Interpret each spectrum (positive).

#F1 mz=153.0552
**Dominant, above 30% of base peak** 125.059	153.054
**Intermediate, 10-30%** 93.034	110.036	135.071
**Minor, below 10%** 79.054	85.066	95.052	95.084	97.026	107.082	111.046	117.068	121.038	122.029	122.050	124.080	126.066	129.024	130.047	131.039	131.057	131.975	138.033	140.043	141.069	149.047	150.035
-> Ion formula C8H9O3+; adduct and structure open. (p = 0.98). RT 134 s.
Fragment ions: 79.054 C6H7+ (C2H2O3 lost); 93.034 C6H5O+ (C2H4O2 lost); 110.036 C6H6O2+•; 125.059 C7H9O2+ (CO lost)

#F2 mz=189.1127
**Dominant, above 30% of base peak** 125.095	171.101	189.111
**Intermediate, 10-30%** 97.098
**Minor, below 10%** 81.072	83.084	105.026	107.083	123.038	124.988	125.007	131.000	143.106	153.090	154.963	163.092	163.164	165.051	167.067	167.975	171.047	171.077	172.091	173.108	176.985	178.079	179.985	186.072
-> Likely formula C9H16O4 ([M+H]+, ion C9H17O4+). (p = 0.98). RT 178 s.
Fragment ions: 125.095 C8H13O+ (CH2O2 + H2O lost); 143.106 C8H15O2+ (CH2O2 lost); 171.101 C9H15O3+ (H2O lost); 189.111 C9H17O4+ (precursor)

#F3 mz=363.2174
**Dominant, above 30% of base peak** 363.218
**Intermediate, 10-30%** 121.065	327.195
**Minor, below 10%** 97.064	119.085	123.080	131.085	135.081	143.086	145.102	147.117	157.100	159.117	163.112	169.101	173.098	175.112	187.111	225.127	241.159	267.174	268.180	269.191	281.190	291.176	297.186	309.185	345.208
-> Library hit: Hydrocortisone; C21H30O5; [M+H]+; CC12CCC(=O)C=C1CCC1C2C(O)CC2(C)C1CCC2(O)C(=O)CO. No standard was run, so an isomer is possible. RT 210 s.
Fragment ions: 97.064 C6H9O+; 119.085 C9H11+; 121.065 C8H9O+; 123.080 C8H11O+; 131.085 C10H11+; 135.081 C9H11O+; 143.086 C11H11+; 145.102 C11H13+; 147.117 C11H15+; 157.100 C12H13+; 159.117 C12H15+; 163.112 C11H15O+; 169.101 C13H13+; 175.112 C12H15O+; 187.111 C13H15O+; 241.159 C17H21O+; 267.174 C19H23O+ (C2H8O4 lost); 269.191 C19H25O+ (C2H6O4 lost); 281.190 C20H25O+ (CH6O4 lost); 297.186 C20H25O2+ (CH6O3 lost); 309.185 C21H25O2+ (3 H2O lost); 327.195 C21H27O3+ (2 H2O lost); 363.218 C21H31O5+ (precursor)

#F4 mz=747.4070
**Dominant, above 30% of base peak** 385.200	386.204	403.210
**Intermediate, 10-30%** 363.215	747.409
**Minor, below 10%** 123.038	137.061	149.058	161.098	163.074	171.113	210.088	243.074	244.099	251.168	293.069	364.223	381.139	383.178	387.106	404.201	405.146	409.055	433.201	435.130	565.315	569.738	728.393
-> Ion formula C42H60NaO10+; adduct and structure open. (p = 1.00). RT 210 s.
Fragment ions: 435.130 C21H23O10+; 747.409 C42H60NaO10+ (precursor)

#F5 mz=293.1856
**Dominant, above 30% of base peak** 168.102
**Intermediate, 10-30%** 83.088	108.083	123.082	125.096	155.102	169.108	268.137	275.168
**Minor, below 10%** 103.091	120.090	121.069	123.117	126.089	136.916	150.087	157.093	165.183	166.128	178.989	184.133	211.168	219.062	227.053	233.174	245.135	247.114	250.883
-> Ion formula C16H25N2O3+; adduct and structure open. (p = 0.92). RT 216 s.
Fragment ions: 123.117 C9H15+; 125.096 C8H13O+; 168.102 C9H14NO2+; 184.133 C10H18NO2+

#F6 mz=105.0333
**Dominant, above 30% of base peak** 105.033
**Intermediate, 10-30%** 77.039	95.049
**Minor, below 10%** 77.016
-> Ion formula C7H5O+; adduct and structure open. Possibly formed in the source. (p = 0.94). RT 230 s.
Fragment ions: 77.039 C6H5+ (CO lost); 105.033 C7H5O+ (precursor)

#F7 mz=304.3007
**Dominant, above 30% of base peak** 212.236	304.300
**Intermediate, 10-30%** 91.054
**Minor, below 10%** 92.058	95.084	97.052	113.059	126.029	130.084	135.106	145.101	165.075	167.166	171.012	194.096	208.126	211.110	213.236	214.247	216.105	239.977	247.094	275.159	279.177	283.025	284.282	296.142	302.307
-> Ion formula C21H38N+; adduct and structure open. (p = 1.00). RT 339 s.
Fragment ions: 91.054 C7H7+; 95.084 C7H11+; 145.101 C11H13+; 212.236 C14H30N+ (C7H8 lost); 304.300 C21H38N+ (precursor)

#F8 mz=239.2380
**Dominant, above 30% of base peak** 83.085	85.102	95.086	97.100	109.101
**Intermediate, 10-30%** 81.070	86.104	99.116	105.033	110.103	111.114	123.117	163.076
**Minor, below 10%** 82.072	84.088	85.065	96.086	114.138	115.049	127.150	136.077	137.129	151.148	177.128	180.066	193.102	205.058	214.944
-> Ion formula C16H31O+; adduct and structure open. (p = 1.00). RT 453 s.
Fragment ions: 81.070 C6H9+; 83.085 C6H11+; 85.065 C5H9O+; 85.102 C6H13+; 95.086 C7H11+; 97.100 C7H13+; 99.116 C7H15+; 109.101 C8H13+; 123.117 C9H15+; 151.148 C11H19+ (C5H12O lost)

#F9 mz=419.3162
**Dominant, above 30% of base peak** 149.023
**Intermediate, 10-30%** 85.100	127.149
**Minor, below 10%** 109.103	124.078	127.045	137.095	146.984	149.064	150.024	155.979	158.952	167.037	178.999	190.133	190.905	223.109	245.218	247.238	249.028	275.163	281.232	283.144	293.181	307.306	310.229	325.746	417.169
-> Likely formula C26H42O4 ([M+H]+, ion C26H43O4+). Class: Benzene and substituted derivatives. (p = 0.90). RT 522 s.
Fragment ions: 85.100 C6H13+; 127.149 C9H19+; 149.023 C8H5O3+; 275.163 C17H23O3+
Chance of each structure for C26H42O4 [M+H]+: Diisononyl phthalate, CC(C)CCCCCCOC(=O)c1ccccc1C(=O)OCCCCCCC(C)C: 0.26; Octyl decyl phthalate, CCCCCCCCCCOC(=O)c1ccccc1C(=O)OCCCCCCCC: 0.05; bis(4,5-dimethylheptyl) benzene-1,2-dicarboxylate, CCC(C)C(C)CCCOC(=O)c1ccccc1C(=O)OCCCC(C)C(C)CC: 0.05; Dinonyl phthalate, CCCCCCCCCOC(=O)c1ccccc1C(=O)OCCCCCCCCC: 0.05; CCCCCCCCCCCCOC(=O)c1ccccc1C(=O)OC(C)C(C)(C)C: 0.04; not listed: 0.55

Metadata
Organism: Homo sapiens
MS platform: maXis
This injection: material: feces
Data set: Danone fermentation study
Keywords: fecal, fermentation, fermented foods
Accession: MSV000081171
